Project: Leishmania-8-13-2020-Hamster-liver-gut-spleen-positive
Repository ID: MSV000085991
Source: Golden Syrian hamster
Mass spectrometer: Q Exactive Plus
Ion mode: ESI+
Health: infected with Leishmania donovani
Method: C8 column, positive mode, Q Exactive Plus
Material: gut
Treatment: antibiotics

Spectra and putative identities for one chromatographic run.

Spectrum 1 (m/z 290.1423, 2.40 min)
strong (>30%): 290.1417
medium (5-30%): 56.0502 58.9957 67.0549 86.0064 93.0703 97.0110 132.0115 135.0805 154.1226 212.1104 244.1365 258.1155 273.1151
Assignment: Ion C13H24NO4S+, likely [M+H]+ of C13H23NO4S; structure open. Class: Carboxylic acids and derivatives. Estimated probability 0.99.
Possible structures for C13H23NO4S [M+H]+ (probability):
  COC(=O)CCCCCCCC1NC(C(=O)O)CS1 (in silico): 0.19
  something else: 0.81
Annotated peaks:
  290.1417 C13H24NO4S+ precursor
  273.1151 C13H21O4S+ loss of NH3
  258.1155 C12H20NO3S+ loss of CH4O
  244.1365 C12H22NO2S+ loss of CH2O2
  212.1104 C11H18NOS+ loss of C2H6O3
  154.1226 C9H16NO+
  135.0805 C9H11O+
  132.0115 C4H6NO2S+
  97.0110 C5H5S+
  93.0703 C7H9+
  86.0064 C3H4NS+
  67.0549 C5H7+
  58.9957 C2H3S+
  56.0502 C3H6N+

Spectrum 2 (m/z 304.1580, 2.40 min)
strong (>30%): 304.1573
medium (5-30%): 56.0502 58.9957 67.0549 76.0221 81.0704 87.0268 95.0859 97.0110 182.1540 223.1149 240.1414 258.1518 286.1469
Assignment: Ion C14H26NO4S+, likely [M+H]+ of C14H25NO4S; structure open. Estimated probability 0.97.
Possible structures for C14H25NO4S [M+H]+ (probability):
  O=C(O)CCCCCCCCCC1NC(C(=O)O)CS1 (in silico): 0.15
  something else: 0.85
Annotated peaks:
  304.1573 C14H26NO4S+ precursor
  286.1469 C14H24NO3S+ loss of H2O
  258.1518 C13H24NO2S+ loss of CH2O2
  240.1414 C13H22NOS+ loss of CH2O2 + H2O
  223.1149 C13H19OS+ loss of CH7NO3
  182.1540 C11H20NO+
  97.0110 C5H5S+
  95.0859 C7H11+
  87.0268 C4H7S+
  81.0704 C6H9+
  76.0221 C2H6NS+
  67.0549 C5H7+
  58.9957 C2H3S+
  56.0502 C3H6N+

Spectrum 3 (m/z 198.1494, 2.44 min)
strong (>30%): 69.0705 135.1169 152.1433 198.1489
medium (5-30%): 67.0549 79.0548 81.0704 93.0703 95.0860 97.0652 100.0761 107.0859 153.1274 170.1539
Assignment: The ion is C11H20NO2+. Estimated probability 1.00.
Possible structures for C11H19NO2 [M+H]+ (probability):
  azacyclododecane-2,12-dione, O=C1CCCCCCCCCC(=O)N1: 0.11
  something else: 0.89
Annotated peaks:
  198.1489 C11H20NO2+ precursor
  170.1539 C10H20NO+ loss of CO
  153.1274 C10H17O+ loss of CH3NO
  152.1433 C10H18N+ loss of CH2O2
  135.1169 C10H15+ loss of CH5NO2
  107.0859 C8H11+ loss of C3H9NO2
  100.0761 C5H10NO+ loss of C6H10O
  97.0652 C6H9O+
  95.0860 C7H11+
  93.0703 C7H9+
  81.0704 C6H9+
  79.0548 C6H7+
  69.0705 C5H9+
  67.0549 C5H7+

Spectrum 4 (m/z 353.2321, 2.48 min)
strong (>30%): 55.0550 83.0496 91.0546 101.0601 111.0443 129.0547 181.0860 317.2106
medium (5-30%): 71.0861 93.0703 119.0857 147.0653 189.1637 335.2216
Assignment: The ion is C20H33O5+. Estimated probability 1.00.
Annotated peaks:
  335.2216 C20H31O4+ loss of H2O
  317.2106 C20H29O3+ loss of 2 H2O
  189.1637 C14H21+
  181.0860 C10H13O3+
  147.0653 C6H11O4+
  129.0547 C6H9O3+
  119.0857 C9H11+
  111.0443 C6H7O2+
  101.0601 C5H9O2+
  93.0703 C7H9+
  91.0546 C7H7+
  83.0496 C5H7O+
  71.0861 C5H11+
  55.0550 C4H7+

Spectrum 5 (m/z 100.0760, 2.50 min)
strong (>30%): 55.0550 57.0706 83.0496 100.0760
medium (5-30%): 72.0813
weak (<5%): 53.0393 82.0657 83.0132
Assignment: The ion is C5H10NO+. Estimated probability 1.00.
Annotated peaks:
  100.0760 C5H10NO+ precursor
  83.0496 C5H7O+ loss of NH3
  72.0813 C4H10N+ loss of CO
  57.0706 C4H9+ loss of HNCO
  55.0550 C4H7+ loss of CH3NO

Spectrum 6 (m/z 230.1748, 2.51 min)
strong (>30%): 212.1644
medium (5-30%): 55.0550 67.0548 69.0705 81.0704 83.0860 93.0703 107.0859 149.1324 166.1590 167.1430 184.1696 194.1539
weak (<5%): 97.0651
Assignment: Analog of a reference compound (CCCC(C)CC(CN)CC(=O)O); mass difference +42.0106, +C2H2O. Likely C12H23NO3, observed as [M+H]+. The scaffold is a hypothesis.
Annotated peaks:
  212.1644 C12H22NO2+ loss of H2O
  194.1539 C12H20NO+ loss of 2 H2O
  167.1430 C11H19O+ loss of CH5NO2
  107.0859 C8H11+
  97.0651 C6H9O+
  93.0703 C7H9+
  83.0860 C6H11+
  81.0704 C6H9+
  69.0705 C5H9+
  67.0548 C5H7+
  55.0550 C4H7+

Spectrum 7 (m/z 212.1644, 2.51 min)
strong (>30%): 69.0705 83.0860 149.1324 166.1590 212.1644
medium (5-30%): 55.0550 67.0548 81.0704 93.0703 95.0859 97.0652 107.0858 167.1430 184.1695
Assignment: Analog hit: Dodecanedioic acid | O=C(O)CCCCCCCCCCC(=O)O | [M+H-H2O]+ | delta -0.9840 | +HN -O. That gives C12H22NO2+. Most simply O replaced by NH (such as acid to amide), position undetermined. Treat the relationship as a lead only. Co-elutes with 6, which gives this ion as a fragment: possibly formed in the source.
Annotated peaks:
  212.1644 C12H22NO2+ precursor
  167.1430 C11H19O+ loss of CH3NO
  166.1590 C11H20N+ loss of CH2O2
  149.1324 C11H17+ loss of CH5NO2
  107.0858 C8H11+
  97.0652 C6H9O+
  95.0859 C7H11+
  93.0703 C7H9+
  83.0860 C6H11+
  81.0704 C6H9+
  69.0705 C5H9+
  67.0548 C5H7+
  55.0550 C4H7+

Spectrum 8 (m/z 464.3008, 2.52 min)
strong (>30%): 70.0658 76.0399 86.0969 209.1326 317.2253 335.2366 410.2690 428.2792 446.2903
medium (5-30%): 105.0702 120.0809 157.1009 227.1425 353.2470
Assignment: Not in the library, but it fragments like glycocholic acid (CC(CCC(=O)NCC(=O)O)C1CCC2C3C(O)CC4CC(O)CCC4(C)C3CC(O)C12C) offset by -2.0157 = -H2. Ion C26H42NO6+, neutral C26H41NO6. The scaffold is a hypothesis.
Annotated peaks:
  446.2903 C26H40NO5+ loss of H2O
  428.2792 C26H38NO4+ loss of 2 H2O
  410.2690 C26H36NO3+ loss of 3 H2O
  335.2366 C24H31O+
  209.1326 C16H17+
  157.1009 C12H13+
  105.0702 C8H9+
  76.0399 C2H6NO2+

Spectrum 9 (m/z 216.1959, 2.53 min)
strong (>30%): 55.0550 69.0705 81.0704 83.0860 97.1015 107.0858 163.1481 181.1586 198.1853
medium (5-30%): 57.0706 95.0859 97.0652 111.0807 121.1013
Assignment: The ion is C12H26NO2+. Class: Fatty Acyls. Estimated probability 1.00.
Annotated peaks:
  198.1853 C12H24NO+ loss of H2O
  181.1586 C12H21O+ loss of H2O + NH3
  163.1481 C12H19+ loss of 2 H2O + NH3
  121.1013 C9H13+ loss of C3H13NO2
  111.0807 C7H11O+
  107.0858 C8H11+
  97.1015 C7H13+
  97.0652 C6H9O+
  95.0859 C7H11+
  83.0860 C6H11+
  81.0704 C6H9+
  69.0705 C5H9+
  57.0706 C4H9+
  55.0550 C4H7+

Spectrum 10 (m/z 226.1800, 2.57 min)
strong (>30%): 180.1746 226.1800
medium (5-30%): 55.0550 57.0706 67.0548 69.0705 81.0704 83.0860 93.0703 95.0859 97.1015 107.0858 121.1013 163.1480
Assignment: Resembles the [M+H-H2O]+ spectrum of FA 13:1;O2 (m/z 227.1642); the precursor differs by +HN -O. That gives C13H24NO2+. Most simply O replaced by NH (such as acid to amide), position undetermined. The scaffold is a hypothesis.
Annotated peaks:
  226.1800 C13H24NO2+ precursor
  180.1746 C12H22N+ loss of CH2O2
  163.1480 C12H19+ loss of CH5NO2
  121.1013 C9H13+
  107.0858 C8H11+
  97.1015 C7H13+
  95.0859 C7H11+
  93.0703 C7H9+
  83.0860 C6H11+
  81.0704 C6H9+
  69.0705 C5H9+
  67.0548 C5H7+
  57.0706 C4H9+
  55.0550 C4H7+

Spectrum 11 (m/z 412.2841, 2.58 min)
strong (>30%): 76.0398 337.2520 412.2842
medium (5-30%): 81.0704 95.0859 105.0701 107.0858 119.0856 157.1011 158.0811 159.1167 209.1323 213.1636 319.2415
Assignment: The ion is C26H38NO3+. Class: Steroids and steroid derivatives. Estimated probability 0.99.
Annotated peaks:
  412.2842 C26H38NO3+ precursor
  337.2520 C24H33O+ loss of C2H5NO2
  319.2415 C24H31+ loss of C2H7NO3
  213.1636 C16H21+
  209.1323 C16H17+
  159.1167 C12H15+
  158.0811 C7H12NO3+
  157.1011 C12H13+
  119.0856 C9H11+
  107.0858 C8H11+
  105.0701 C8H9+
  95.0859 C7H11+
  81.0704 C6H9+
  76.0398 C2H6NO2+

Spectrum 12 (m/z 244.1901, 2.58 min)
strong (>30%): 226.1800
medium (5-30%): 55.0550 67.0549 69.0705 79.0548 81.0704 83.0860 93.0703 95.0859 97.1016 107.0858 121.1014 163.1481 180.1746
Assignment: Ion C13H26NO3+, likely [M+H]+ of C13H25NO3; structure open. Estimated probability 0.98.
Possible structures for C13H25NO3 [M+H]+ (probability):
  13-amino-13-oxotridecanoic acid, NC(=O)CCCCCCCCCCCC(=O)O (in silico): 0.21
  something else: 0.79
Annotated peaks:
  226.1800 C13H24NO2+ loss of H2O
  180.1746 C12H22N+ loss of CH2O2 + H2O
  163.1481 C12H19+ loss of CH7NO3
  121.1014 C9H13+
  107.0858 C8H11+
  97.1016 C7H13+
  95.0859 C7H11+
  93.0703 C7H9+
  83.0860 C6H11+
  81.0704 C6H9+
  79.0548 C6H7+
  69.0705 C5H9+
  67.0549 C5H7+
  55.0550 C4H7+

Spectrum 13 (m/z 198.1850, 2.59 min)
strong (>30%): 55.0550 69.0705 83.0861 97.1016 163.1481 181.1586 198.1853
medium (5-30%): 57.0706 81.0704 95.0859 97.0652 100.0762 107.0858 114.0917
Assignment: The ion is C12H24NO+. Class: Fatty Acyls. Estimated probability 1.00.
Annotated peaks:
  198.1853 C12H24NO+ precursor
  181.1586 C12H21O+ loss of NH3
  163.1481 C12H19+ loss of H2O + NH3
  114.0917 C6H12NO+ loss of C6H12
  107.0858 C8H11+ loss of C4H13NO
  100.0762 C5H10NO+ loss of C7H14
  97.1016 C7H13+
  97.0652 C6H9O+
  95.0859 C7H11+
  83.0861 C6H11+
  81.0704 C6H9+
  69.0705 C5H9+
  57.0706 C4H9+
  55.0550 C4H7+

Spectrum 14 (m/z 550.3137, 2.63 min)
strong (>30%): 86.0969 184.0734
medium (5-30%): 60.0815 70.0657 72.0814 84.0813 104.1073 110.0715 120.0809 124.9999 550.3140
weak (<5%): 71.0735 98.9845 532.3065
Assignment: The ion is C26H49NO9P+. Class: Glycerophospholipids. Estimated probability 0.93.
Annotated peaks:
  550.3140 C26H49NO9P+ precursor
  184.0734 C5H15NO4P+
  124.9999 C2H6O4P+
  120.0809 C8H10N+
  104.1073 C5H14NO+
  86.0969 C5H12N+
  84.0813 C5H10N+
  72.0814 C4H10N+
  70.0657 C4H8N+
  60.0815 C3H10N+

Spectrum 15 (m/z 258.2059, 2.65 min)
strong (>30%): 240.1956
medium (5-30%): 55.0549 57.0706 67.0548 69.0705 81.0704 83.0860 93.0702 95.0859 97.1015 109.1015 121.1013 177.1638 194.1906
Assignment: Ion C14H28NO3+, likely [M+H]+ of C14H27NO3; structure open. Estimated probability 0.97.
Possible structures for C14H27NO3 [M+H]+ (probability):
  14-amino-14-oxotetradecanoic acid, NC(=O)CCCCCCCCCCCCC(=O)O (in silico): 0.16
  something else: 0.84
Annotated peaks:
  240.1956 C14H26NO2+ loss of H2O
  194.1906 C13H24N+ loss of CH2O2 + H2O
  177.1638 C13H21+ loss of CH7NO3
  121.1013 C9H13+
  109.1015 C8H13+
  97.1015 C7H13+
  95.0859 C7H11+
  93.0702 C7H9+
  83.0860 C6H11+
  81.0704 C6H9+
  69.0705 C5H9+
  67.0548 C5H7+
  57.0706 C4H9+
  55.0549 C4H7+

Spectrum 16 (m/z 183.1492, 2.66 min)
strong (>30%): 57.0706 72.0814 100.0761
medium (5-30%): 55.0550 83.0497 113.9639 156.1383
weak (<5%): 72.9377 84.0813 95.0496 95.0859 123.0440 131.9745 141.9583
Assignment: The ion is C10H19N2O+. Estimated probability 1.00.
Annotated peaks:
  156.1383 C9H18NO+ loss of HCN
  100.0761 C5H10NO+ loss of C5H9N
  83.0497 C5H7O+
  72.0814 C4H10N+
  57.0706 C4H9+
  55.0550 C4H7+

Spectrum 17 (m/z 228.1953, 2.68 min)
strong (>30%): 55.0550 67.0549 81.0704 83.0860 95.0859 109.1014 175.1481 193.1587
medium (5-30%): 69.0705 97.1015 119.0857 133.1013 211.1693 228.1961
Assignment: The ion is C13H26NO2+. Class: Fatty Acyls. Estimated probability 1.00.
Annotated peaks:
  228.1961 C13H26NO2+ precursor
  211.1693 C13H23O2+ loss of NH3
  193.1587 C13H21O+ loss of H2O + NH3
  175.1481 C13H19+ loss of 2 H2O + NH3
  133.1013 C10H13+ loss of C3H13NO2
  119.0857 C9H11+
  109.1014 C8H13+
  97.1015 C7H13+
  95.0859 C7H11+
  83.0860 C6H11+
  81.0704 C6H9+
  69.0705 C5H9+
  67.0549 C5H7+
  55.0550 C4H7+

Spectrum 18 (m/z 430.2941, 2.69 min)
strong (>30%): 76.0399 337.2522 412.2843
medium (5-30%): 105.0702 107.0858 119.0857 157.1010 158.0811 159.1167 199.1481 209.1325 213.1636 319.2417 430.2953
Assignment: The ion is C26H40NO4+. Class: Steroids and steroid derivatives. Estimated probability 1.00.
Annotated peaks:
  430.2953 C26H40NO4+ precursor
  412.2843 C26H38NO3+ loss of H2O
  337.2522 C24H33O+ loss of C2H7NO3
  319.2417 C24H31+
  213.1636 C16H21+
  209.1325 C16H17+
  199.1481 C15H19+
  159.1167 C12H15+
  158.0811 C7H12NO3+
  157.1010 C12H13+
  119.0857 C9H11+
  107.0858 C8H11+
  105.0702 C8H9+
  76.0399 C2H6NO2+

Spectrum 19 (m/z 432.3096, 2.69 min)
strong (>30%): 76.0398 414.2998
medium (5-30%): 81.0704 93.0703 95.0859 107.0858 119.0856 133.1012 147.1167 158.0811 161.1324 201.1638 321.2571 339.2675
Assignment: Level 2: Glycoursodeoxycholic acid | C26H43NO5 | [M+H-H2O]+ | C12CCC3(C)C(C(C)CCC(O)=NCC(=O)O)CCC3C1C(O)CC1CC(O)CCC12C Regioisomers cannot be ruled out by MS2.
Annotated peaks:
  414.2998 C26H40NO3+ loss of H2O
  321.2571 C24H33+
  201.1638 C15H21+
  161.1324 C12H17+
  158.0811 C7H12NO3+
  147.1167 C11H15+
  133.1012 C10H13+
  119.0856 C9H11+
  107.0858 C8H11+
  95.0859 C7H11+
  93.0703 C7H9+
  81.0704 C6H9+
  76.0398 C2H6NO2+

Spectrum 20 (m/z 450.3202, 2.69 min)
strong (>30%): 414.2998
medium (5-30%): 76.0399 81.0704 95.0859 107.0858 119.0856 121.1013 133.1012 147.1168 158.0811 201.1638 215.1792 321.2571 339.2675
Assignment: C26H43NO5, seen as [M+H]+. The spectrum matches Glycoursodeoxycholic acid, CC(CCC(O)=NCC(=O)O)C1CCC2C3C(O)CC4CC(O)CCC4(C)C3CCC12C (MSI level 2). Isomers are not excluded.
Annotated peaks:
  414.2998 C26H40NO3+ loss of 2 H2O
  321.2571 C24H33+
  215.1792 C16H23+
  201.1638 C15H21+
  158.0811 C7H12NO3+
  147.1168 C11H15+
  133.1012 C10H13+
  121.1013 C9H13+
  119.0856 C9H11+
  107.0858 C8H11+
  95.0859 C7H11+
  81.0704 C6H9+
  76.0399 C2H6NO2+

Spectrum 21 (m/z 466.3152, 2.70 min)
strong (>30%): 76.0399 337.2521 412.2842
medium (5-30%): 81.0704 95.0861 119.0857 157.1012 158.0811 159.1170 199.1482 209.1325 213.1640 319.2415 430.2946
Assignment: Putatively glycocholic acid (C26H43NO6, [M+H]+): CC(CCC(=O)NCC(=O)O)C1CCC2C3C(O)CC4CC(O)CCC4(C)C3CC(O)C12C A positional isomer or stereoisomer could give the same spectrum.
Annotated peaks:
  430.2946 C26H40NO4+ loss of 2 H2O
  412.2842 C26H38NO3+ loss of 3 H2O
  337.2521 C24H33O+
  319.2415 C24H31+
  213.1640 C16H21+
  209.1325 C16H17+
  199.1482 C15H19+
  159.1170 C12H15+
  158.0811 C7H12NO3+
  157.1012 C12H13+
  119.0857 C9H11+
  95.0861 C7H11+
  81.0704 C6H9+
  76.0399 C2H6NO2+

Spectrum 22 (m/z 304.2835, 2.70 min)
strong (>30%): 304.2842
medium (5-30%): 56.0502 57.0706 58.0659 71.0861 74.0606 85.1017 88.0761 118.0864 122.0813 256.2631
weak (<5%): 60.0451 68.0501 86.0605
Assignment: The ion is C17H38NO3+. Class: Organonitrogen compounds. Estimated probability 0.97.
Annotated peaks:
  304.2842 C17H38NO3+ precursor
  256.2631 C16H34NO+ loss of CH4O2
  122.0813 C4H12NO3+
  118.0864 C5H12NO2+
  88.0761 C4H10NO+
  86.0605 C4H8NO+
  85.1017 C6H13+
  74.0606 C3H8NO+
  71.0861 C5H11+
  68.0501 C4H6N+
  60.0451 C2H6NO+
  58.0659 C3H8N+
  57.0706 C4H9+
  56.0502 C3H6N+

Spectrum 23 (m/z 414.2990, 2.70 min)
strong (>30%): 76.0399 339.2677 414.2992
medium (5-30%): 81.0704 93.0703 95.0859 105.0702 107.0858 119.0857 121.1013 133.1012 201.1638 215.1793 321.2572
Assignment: The ion is C26H40NO3+. Class: Steroids and steroid derivatives. Estimated probability 1.00. May be an in-source fragment of 19.
Annotated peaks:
  414.2992 C26H40NO3+ precursor
  339.2677 C24H35O+ loss of C2H5NO2
  321.2572 C24H33+ loss of C2H7NO3
  215.1793 C16H23+
  201.1638 C15H21+
  133.1012 C10H13+
  121.1013 C9H13+
  119.0857 C9H11+
  107.0858 C8H11+
  105.0702 C8H9+
  95.0859 C7H11+
  93.0703 C7H9+
  81.0704 C6H9+
  76.0399 C2H6NO2+

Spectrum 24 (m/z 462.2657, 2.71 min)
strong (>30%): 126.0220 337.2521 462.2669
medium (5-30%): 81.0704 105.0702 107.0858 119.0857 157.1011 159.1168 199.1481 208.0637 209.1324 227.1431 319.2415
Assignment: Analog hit: Taurocholic acid | CC(CCC(=O)NCCS(=O)(=O)O)C1CCC2C3C(O)CC4CC(O)CCC4(C)C3CC(O)C12C | [M+H-2H2O]+ | delta -18.0106 | -H2O. That gives C26H40NO4S+.
Annotated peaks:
  462.2669 C26H40NO4S+ precursor
  337.2521 C24H33O+
  319.2415 C24H31+
  209.1324 C16H17+
  208.0637 C7H14NO4S+
  199.1481 C15H19+
  159.1168 C12H15+
  157.1011 C12H13+
  126.0220 C2H8NO3S+
  119.0857 C9H11+
  107.0858 C8H11+
  105.0702 C8H9+
  81.0704 C6H9+

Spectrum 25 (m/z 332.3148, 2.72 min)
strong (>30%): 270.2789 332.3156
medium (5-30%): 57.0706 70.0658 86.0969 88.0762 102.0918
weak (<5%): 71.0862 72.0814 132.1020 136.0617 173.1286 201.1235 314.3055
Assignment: The ion is C19H42NO3+. Estimated probability 0.99.
Annotated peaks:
  332.3156 C19H42NO3+ precursor
  314.3055 C19H40NO2+ loss of H2O
  270.2789 C17H36NO+ loss of C2H6O2
  102.0918 C5H12NO+
  88.0762 C4H10NO+
  86.0969 C5H12N+
  72.0814 C4H10N+
  71.0862 C5H11+
  70.0658 C4H8N+
  57.0706 C4H9+

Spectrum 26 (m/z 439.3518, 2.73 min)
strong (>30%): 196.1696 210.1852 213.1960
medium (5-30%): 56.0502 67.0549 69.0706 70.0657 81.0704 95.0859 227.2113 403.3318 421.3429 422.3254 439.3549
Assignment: The ion is C25H47N2O4+. Estimated probability 0.94.
Annotated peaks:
  439.3549 C25H47N2O4+ precursor
  421.3429 C25H45N2O3+ loss of H2O
  403.3318 C25H43N2O2+ loss of 2 H2O
  227.2113 C13H27N2O+
  213.1960 C12H25N2O+
  210.1852 C13H24NO+
  196.1696 C12H22NO+
  95.0859 C7H11+
  81.0704 C6H9+
  70.0657 C4H8N+
  69.0706 C5H9+
  67.0549 C5H7+
  56.0502 C3H6N+

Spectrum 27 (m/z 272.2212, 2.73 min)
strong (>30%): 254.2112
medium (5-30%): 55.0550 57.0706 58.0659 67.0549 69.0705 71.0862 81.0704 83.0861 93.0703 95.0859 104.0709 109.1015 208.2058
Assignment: Ion C15H30NO3+, likely [M+H]+ of C15H29NO3; structure open. Estimated probability 0.72.
Possible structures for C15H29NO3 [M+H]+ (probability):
  15-amino-15-oxopentadecanoic acid, NC(=O)CCCCCCCCCCCCCC(=O)O (in silico): 0.11
  N-Dodecanoyl-N-methylglycine, CCCCCCCCCCCC(=O)N(C)CC(=O)O: 0.06
  something else: 0.83
Annotated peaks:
  254.2112 C15H28NO2+ loss of H2O
  208.2058 C14H26N+ loss of CH2O2 + H2O
  109.1015 C8H13+
  104.0709 C4H10NO2+
  95.0859 C7H11+
  93.0703 C7H9+
  83.0861 C6H11+
  81.0704 C6H9+
  71.0862 C5H11+
  69.0705 C5H9+
  67.0549 C5H7+
  58.0659 C3H8N+
  57.0706 C4H9+
  55.0550 C4H7+

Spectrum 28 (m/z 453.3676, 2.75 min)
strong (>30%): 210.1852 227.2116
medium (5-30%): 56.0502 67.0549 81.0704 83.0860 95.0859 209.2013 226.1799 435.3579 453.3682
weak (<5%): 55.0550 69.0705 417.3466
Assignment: Ion formula probably C26H49N2O4+. Estimated probability 0.87.
Annotated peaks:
  453.3682 C26H49N2O4+ precursor
  435.3579 C26H47N2O3+ loss of H2O
  227.2116 C13H27N2O+
  226.1799 C13H24NO2+
  210.1852 C13H24NO+
  209.2013 C13H25N2+
  95.0859 C7H11+
  83.0860 C6H11+
  81.0704 C6H9+
  69.0705 C5H9+
  67.0549 C5H7+
  56.0502 C3H6N+
  55.0550 C4H7+

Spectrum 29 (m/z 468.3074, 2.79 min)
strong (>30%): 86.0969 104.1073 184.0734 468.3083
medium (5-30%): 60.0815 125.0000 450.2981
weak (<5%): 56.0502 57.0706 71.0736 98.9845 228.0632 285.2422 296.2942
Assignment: Fragments are those of a lysophosphatidylcholine. Mass fits LPC 14:0, C22H46NO7P, as [M+H]+. The spectrum gives chain length, not branching or attachment site.
Annotated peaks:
  468.3083 C22H47NO7P+ precursor
  450.2981 C22H45NO6P+ loss of H2O
  184.0734 C5H15NO4P+
  125.0000 C2H6O4P+
  104.1073 C5H14NO+
  86.0969 C5H12N+
  60.0815 C3H10N+
  56.0502 C3H6N+

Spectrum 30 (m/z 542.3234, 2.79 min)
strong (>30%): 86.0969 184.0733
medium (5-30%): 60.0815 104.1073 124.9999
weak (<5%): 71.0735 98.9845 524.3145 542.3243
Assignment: The ion is C26H50NNaO7P+. This ion alone may not settle the call. Estimated probability 0.93.
Annotated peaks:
  542.3243 C26H50NNaO7P+ precursor
  104.1073 C5H14NO+
  86.0969 C5H12N+
  60.0815 C3H10N+

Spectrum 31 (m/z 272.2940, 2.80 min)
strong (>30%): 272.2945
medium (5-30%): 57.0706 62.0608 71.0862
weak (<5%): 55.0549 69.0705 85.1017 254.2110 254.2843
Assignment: Ion C17H38NO+, likely [M+H]+ of C17H37NO; structure open. Estimated probability 0.99.
Possible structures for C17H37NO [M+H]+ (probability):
  CCCCCCCCCCCCCC(C)NCCO (in silico): 0.12
  2-pentadecoxyethanamine, CCCCCCCCCCCCCCCOCCN: 0.10
  something else: 0.78
Annotated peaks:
  272.2945 C17H38NO+ precursor
  254.2843 C17H36N+ loss of H2O
  85.1017 C6H13+
  71.0862 C5H11+
  62.0608 C2H8NO+
  57.0706 C4H9+

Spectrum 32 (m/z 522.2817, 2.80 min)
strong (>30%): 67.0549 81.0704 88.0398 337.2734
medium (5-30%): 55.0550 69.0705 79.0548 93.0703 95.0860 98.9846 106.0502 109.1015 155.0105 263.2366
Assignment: Ion C24H45NO9P+, likely [M+H]+ of C24H44NO9P; structure open. Class: Glycerophospholipids. Estimated probability 0.97.
Annotated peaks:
  337.2734 C21H37O3+
  263.2366 C18H31O+
  155.0105 C3H8O5P+
  109.1015 C8H13+
  106.0502 C3H8NO3+
  98.9846 H4O4P+
  95.0860 C7H11+
  93.0703 C7H9+
  88.0398 C3H6NO2+
  81.0704 C6H9+
  79.0548 C6H7+
  69.0705 C5H9+
  67.0549 C5H7+
  55.0550 C4H7+

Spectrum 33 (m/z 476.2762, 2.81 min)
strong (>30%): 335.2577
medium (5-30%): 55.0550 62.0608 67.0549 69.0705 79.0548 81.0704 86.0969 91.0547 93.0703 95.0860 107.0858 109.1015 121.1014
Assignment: Lipid: LPE 18:3 (C23H42NO7P, [M+H]+). Double-bond position and branching are not determined.
Annotated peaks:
  335.2577 C21H35O3+
  121.1014 C9H13+
  109.1015 C8H13+
  107.0858 C8H11+
  95.0860 C7H11+
  93.0703 C7H9+
  91.0547 C7H7+
  81.0704 C6H9+
  79.0548 C6H7+
  69.0705 C5H9+
  67.0549 C5H7+
  62.0608 C2H8NO+
  55.0550 C4H7+
